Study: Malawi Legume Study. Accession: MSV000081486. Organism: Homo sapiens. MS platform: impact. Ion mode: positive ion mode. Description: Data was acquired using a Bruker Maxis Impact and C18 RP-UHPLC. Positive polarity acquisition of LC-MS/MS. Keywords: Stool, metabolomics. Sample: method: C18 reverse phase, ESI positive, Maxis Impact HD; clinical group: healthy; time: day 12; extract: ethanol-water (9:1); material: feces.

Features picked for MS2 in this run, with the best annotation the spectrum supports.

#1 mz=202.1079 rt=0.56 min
82.0650 (Intensität 2)[C5H8N+] 84.0798 (Intensität 4)[C5H10N+]
85.0306 (Intensität 5) 86.0976 (Intensität 7)[C5H12N+]
87.0708 (Intensität 2) 90.0541 (Intensität 3)[C3H8NO2+]
100.0611 (Intensität 4) 100.0760 (Intensität 4)[C5H10NO+]
101.0765 (Intensität 2) 105.0697 (Intensität 3)[C8H9+ (loss of CH7NO4)]
112.0763 (Intensität 12)[C6H10NO+ (loss of C3H6O3)] 123.0985 (Intensität 2)
128.9488 (Intensität 2) 132.0899 (Intensität 5)
138.0896 (Intensität 2) 138.1144 (Intensität 2)
140.0698 (Intensität 3)[C7H10NO2+ (loss of C2H6O2)] 142.0511 (Intensität 2)[C6H8NO3+ (loss of C3H8O)]
142.0851 (Intensität 8)[C7H12NO2+ (loss of C2H4O2)] 154.0898 (Intensität 2)
155.0902 (Intensität 4) 156.1029 (Intensität 4)[C8H14NO2+ (loss of CH2O2)]
157.1198 (Intensität 3) 160.9690 (Intensität 2)
166.0851 (Intensität 4)[C9H12NO2+ (loss of 2 H2O)] 172.0964 (Intensität 7)[C8H14NO3+ (loss of CH2O)]
177.9526 (Intensität 2) 178.1181 (Intensität 2)
179.0141 (Intensität 3) 183.0977 (Intensität 3)
184.0975 (Intensität 45)[C9H14NO3+ (loss of H2O)] 185.0997 (Intensität 3)
186.0986 (Intensität 2) 191.0063 (Intensität 3)
195.9914 (Intensität 3) 202.1073 (Intensität 100)[precursor]
ID: Composition C9H16NO4+; not identified further.

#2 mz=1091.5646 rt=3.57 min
127.0385 (Intensität 5)[C6H7O3+] 133.0504 (Intensität 20)[C5H9O4+]
141.0190 (Intensität 23)[C6H5O4+] 145.0503 (Intensität 15)[C6H9O4+]
159.1196 (Intensität 5) 161.1340 (Intensität 4)
163.0620 (Intensität 22) 175.1510 (Intensität 6)
177.1651 (Intensität 8)[C13H21+] 193.1572 (Intensität 4)
201.1632 (Intensität 10)[C15H21+] 203.1806 (Intensität 18)[C15H23+]
215.1830 (Intensität 10) 217.1936 (Intensität 12)[C16H25+]
229.1927 (Intensität 4) 241.0777 (Intensität 7)
259.0805 (Intensität 10)[C11H15O7+] 295.1031 (Intensität 24)[C11H19O9+]
309.0797 (Intensität 8)[C11H17O10+] 321.0798 (Intensität 9)
339.0917 (Intensität 14)[C12H19O11+] 365.3201 (Intensität 5)
405.3496 (Intensität 19)[C30H45+] 406.3571 (Intensität 9)
423.3634 (Intensität 100)[C30H47O+] 424.3676 (Intensität 25)
425.3701 (Intensität 8) 441.3727 (Intensität 19)[C30H49O2+]
442.3797 (Intensität 8) 471.1432 (Intensität 4)
599.3922 (Intensität 16) 600.4022 (Intensität 6)
617.4080 (Intensität 9) 618.4051 (Intensität 5)
767.4733 (Intensität 4) 1091.5670 (Intensität 85)[precursor]
ID: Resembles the [M+H]+ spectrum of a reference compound (CC1(C)CCC2(COC3OC(CO)C(O)C(O)C3O)C(O)CC3(C)C(=CCC4C5(C)CCC(OC6OC(COC7OC(COC8OCC(O)C(O)C8O)C(O)C(O)C7O)C(O)C(O)C6O)C(C)(C)C5CCC43C)C2C1, m/z 1077.5840); the precursor differs by +O -H2. Likely C53H86O23, observed as [M+H]+. The scaffold is a hypothesis.

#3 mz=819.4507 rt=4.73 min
121.0975 (Intensität 1) 135.1190 (Intensität 1)
149.1233 (Intensität 1) 175.0515 (Intensität 1)
185.0431 (Intensität 3) 187.1471 (Intensität 2)
193.1562 (Intensität 2)[C11H22NaO+] 203.0550 (Intensität 2)[C8H11O6+]
217.0329 (Intensität 1) 245.0638 (Intensität 3)
269.0663 (Intensität 7)[C12H13O7+] 279.0385 (Intensität 2)
281.0630 (Intensität 3)[C11H14NaO7+] 299.0754 (Intensität 5)
333.0851 (Intensität 2) 335.0280 (Intensität 2)
343.0662 (Intensität 4) 344.0688 (Intensität 1)
361.0751 (Intensität 30) 362.0782 (Intensität 4)
363.0792 (Intensität 3) 379.0836 (Intensität 4)
398.7021 (Intensität 1) 418.2129 (Intensität 1)
420.1594 (Intensität 1) 481.3624 (Intensität 2)[C30H50NaO3+]
587.2469 (Intensität 2)[C29H40NaO11+] 697.2074 (Intensität 1)
728.4355 (Intensität 1) 729.4247 (Intensität 1)
735.9196 (Intensität 1) 816.4550 (Intensität 4)
816.9509 (Intensität 7) 817.4506 (Intensität 1)
817.9410 (Intensität 2) 819.4516 (Intensität 100)[precursor]
ID: Ion C42H68NaO14+, likely [M+Na]+ of C42H68O14; structure open.
Ranked candidates for C42H68O14 [M+Na]+: Soyasaponin III, CC1(C)CC(O)C2(C)CCC3(C)C(=CCC4C5(C)CCC(OC6OC(C(=O)O)C(O)C(O)C6OC6OC(CO)C(O)C(O)C6O)C(C)(CO)C5CCC43C)C2C1, p=0.44 | CC1(C)CCC2(CO)C(O)CC3(C)C(=CCC4C5(C)CCC(OC6OC(C(=O)O)C(O)C(O)C6OC6OC(CO)C(O)C(O)C6O)C(C)(C)C5CCC43C)C2C1, p=0.08 | CC1(C)CC2C3=CCC4C5(C)CCC(OC6OC(C(=O)O)C(O)C(O)C6OC6OC(CO)C(O)C(O)C6O)C(C)(CO)C5CCC4(C)C3(C)CCC2(C)CC1O, p=0.07 | CC1(C)CCC2(C(=O)O)CCC3(C)C(CCC4C5(C)CCCC(C)(OC6OC(C(=O)O)C(O)C(O)C6OC6OC(CO)C(O)C(O)C6O)C5CCC43C)C2(C)C1, p=0.06 | CC1(C)CCC2(CO)C(O)CC3(C)C(=CCC4C5(C)CCC(OC6OC(C(=O)O)C(O)C(OC7OC(CO)C(O)C(O)C7O)C6O)C(C)(C)C5CCC43C)C2C1, p=0.04 | not listed, p=0.31

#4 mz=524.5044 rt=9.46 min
96.0434 (Intensität 6)[C5H6NO+] 133.0874 (Intensität 7)
136.0840 (Intensität 7) 158.9625 (Intensität 8)
235.0255 (Intensität 6) 236.2406 (Intensität 5)
238.2527 (Intensität 11)[C16H32N+] 240.0917 (Intensität 9)
245.1512 (Intensität 6) 250.1258 (Intensität 5)
250.2533 (Intensität 100)[C17H32N+] 251.2566 (Intensität 43)
252.2638 (Intensität 9) 254.2482 (Intensität 6)[C16H32NO+]
256.9460 (Intensität 6) 264.2694 (Intensität 33)[C18H34N+]
265.2817 (Intensität 6) 268.2610 (Intensität 29)
270.2780 (Intensität 7)[C17H36NO+] 282.2773 (Intensität 11)[C18H36NO+]
295.1569 (Intensität 5) 300.2900 (Intensität 6)[C18H38NO2+]
320.8590 (Intensität 5) 328.2354 (Intensität 6)
382.3449 (Intensität 7) 436.9368 (Intensität 6)
478.2266 (Intensität 8) 488.4833 (Intensität 7)[C33H62NO+ (loss of 2 H2O)]
489.4336 (Intensität 7) 489.4847 (Intensität 7)
504.0028 (Intensität 7) 506.4907 (Intensität 79)[C33H64NO2+ (loss of H2O)]
507.5046 (Intensität 37) 508.4986 (Intensität 8)
521.3100 (Intensität 6) 522.6020 (Intensität 38)
ID: [M+H]+ of Cer 33:1;O2, C33H65NO3 (rule-based lipid annotation).
